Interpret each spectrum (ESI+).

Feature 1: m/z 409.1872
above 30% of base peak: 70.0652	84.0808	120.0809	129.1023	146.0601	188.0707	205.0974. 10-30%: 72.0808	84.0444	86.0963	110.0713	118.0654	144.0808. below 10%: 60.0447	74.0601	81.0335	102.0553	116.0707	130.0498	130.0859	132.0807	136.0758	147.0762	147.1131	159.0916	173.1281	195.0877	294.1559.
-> Ion formula C22H25N4O4+; adduct and structure open. Likely class: Indoles and derivatives. RT 1.1 min.
Chance of each structure for C11H12N2O2 [2M+H]+: Tryptophan, NC(Cc1c[nH]c2ccccc12)C(=O)O, p=30% | none of these, p=70%
Peaks: 205.0974: C11H13N2O2+ | 195.0877: C8H11N4O2+ | 188.0707: C11H10NO2+ | 173.1281: C8H17N2O2+ | 159.0916: C10H11N2+ | 147.1131: C6H15N2O2+ | 147.0762: C5H11N2O3+ | 146.0601: C9H8NO+ | 144.0808: C10H10N+ | 136.0758: C8H10NO+ | 132.0807: C9H10N+ | 130.0859: C6H12NO2+ | 130.0498: C5H8NO3+ | 129.1023: C6H13N2O+ | 120.0809: C8H10N+ | 118.0654: C8H8N+ | 116.0707: C5H10NO2+ | 110.0713: C5H8N3+ | 102.0553: C4H8NO2+ | 86.0963: C5H12N+ | 84.0808: C5H10N+ | 84.0444: C4H6NO+ | 81.0335: C5H5O+ | 74.0601: C3H8NO+ | 72.0808: C4H10N+ | 70.0652: C4H8N+ | 60.0447: C2H6NO+

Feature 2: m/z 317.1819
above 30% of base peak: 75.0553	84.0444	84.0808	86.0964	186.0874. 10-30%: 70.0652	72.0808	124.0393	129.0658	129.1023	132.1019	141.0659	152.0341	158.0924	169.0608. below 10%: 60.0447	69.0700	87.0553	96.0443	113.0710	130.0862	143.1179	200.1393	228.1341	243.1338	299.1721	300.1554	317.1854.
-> C13H25N4O5+; most likely C13H24N4O5 as [M+H]+. No structure assigned. RT 1.0 min.
Chance of each structure for C13H24N4O5 [M+H]+: Gly-Gln-Ile, CCC(C)C(NC(=O)C(CCC(N)=O)NC(=O)CN)C(=O)O, p=31% | Gly-Gln-Leu, CC(C)CC(NC(=O)C(CCC(N)=O)NC(=O)CN)C(=O)O, p=5% | none of these, p=64%
Peaks: 317.1854: precursor | 300.1554: C13H22N3O5+ (loss of NH3) | 299.1721: C13H23N4O4+ (loss of H2O) | 243.1338: C11H19N2O4+ (loss of C2H6N2O) | 228.1341: C10H18N3O3+ (loss of C3H7NO2) | 200.1393: C9H18N3O2+ | 186.0874: C7H12N3O3+ | 169.0608: C7H9N2O3+ | 158.0924: C6H12N3O2+ | 152.0341: C7H6NO3+ | 143.1179: C7H15N2O+ | 141.0659: C6H9N2O2+ | 132.1019: C6H14NO2+ | 130.0862: C6H12NO2+ | 129.1023: C6H13N2O+ | 129.0658: C5H9N2O2+ | 124.0393: C6H6NO2+ | 113.0710: C5H9N2O+ | 96.0443: C5H6NO+ | 87.0553: C3H7N2O+ | 86.0964: C5H12N+ | 84.0808: C5H10N+ | 84.0444: C4H6NO+ | 75.0553: C2H7N2O+ | 72.0808: C4H10N+ | 70.0652: C4H8N+ | 69.0700: C5H9+ | 60.0447: C2H6NO+

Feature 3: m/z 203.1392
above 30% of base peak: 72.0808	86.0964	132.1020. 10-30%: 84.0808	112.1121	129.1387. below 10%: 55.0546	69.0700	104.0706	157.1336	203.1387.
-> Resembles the [M+H]+ spectrum of H-Leu-Ile-OH (CCC(C)C(NC(=O)C(N)CC(C)C)C(=O)O, m/z 245.1860); the precursor differs by -C3H6. That gives C9H18N2O3 ([M+H]+). The scaffold is a hypothesis. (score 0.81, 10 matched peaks). RT 1.0 min.
Peaks: 203.1387: precursor | 157.1336: C8H17N2O+ (loss of CH2O2) | 132.1020: C6H14NO2+ (loss of C3H5NO) | 104.0706: C4H10NO2+ (loss of C5H9NO) | 86.0964: C5H12N+ | 84.0808: C5H10N+ | 72.0808: C4H10N+ | 69.0700: C5H9+ | 55.0546: C4H7+

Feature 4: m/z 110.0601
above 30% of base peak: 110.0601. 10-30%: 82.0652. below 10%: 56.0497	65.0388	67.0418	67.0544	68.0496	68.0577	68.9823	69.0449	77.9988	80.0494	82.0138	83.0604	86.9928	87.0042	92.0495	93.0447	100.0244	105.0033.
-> Ion formula C6H8NO+; adduct and structure open. RT 1.0 min.
Peaks: 110.0601: precursor | 92.0495: C6H6N+ (loss of H2O) | 82.0652: C5H8N+ (loss of CO) | 80.0494: C5H6N+ (loss of CH2O) | 68.0496: C4H6N+ (loss of C2H2O) | 67.0544: C5H7+ (loss of HNCO) | 65.0388: C5H5+ (loss of CH3NO) | 56.0497: C3H6N+ (loss of C3H2O)

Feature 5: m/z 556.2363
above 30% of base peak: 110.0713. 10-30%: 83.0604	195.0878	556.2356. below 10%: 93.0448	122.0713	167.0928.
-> C22H34N7O10+; most likely C22H33N7O10 as [M+H]+. No structure assigned. Likely class: Polypeptides. RT 1.0 min.
Chance of each structure for C22H33N7O10 [M+H]+: CC(C)CC(NC(=O)C(CC(=O)O)NC(=O)C(CC(=O)O)NC(=O)CNC(=O)C(N)Cc1cnc[nH]1)C(=O)O (in silico), p=8% | CCC(C)C(NC(=O)C(CC(=O)O)NC(=O)C(CC(=O)O)NC(=O)CNC(=O)C(N)Cc1cnc[nH]1)C(=O)O (in silico), p=6% | none of these, p=86%
Peaks: 556.2356: precursor | 195.0878: C8H11N4O2+ | 167.0928: C7H11N4O+ | 122.0713: C6H8N3+ | 110.0713: C5H8N3+ | 93.0448: C5H5N2+ | 83.0604: C4H7N2+

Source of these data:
Organism or sample type: Mus musculus
Instrument: Q Exactive
Health: Chagas disease
Treatment: Trypanosoma cruzi infection
Material: small intestine tissue
Method: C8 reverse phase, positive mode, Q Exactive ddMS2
Time: 89 days post infection
Distance from anus: 25 cm
Setting: jejunum
Data set: Mice GIMap Small-Intestine Positive
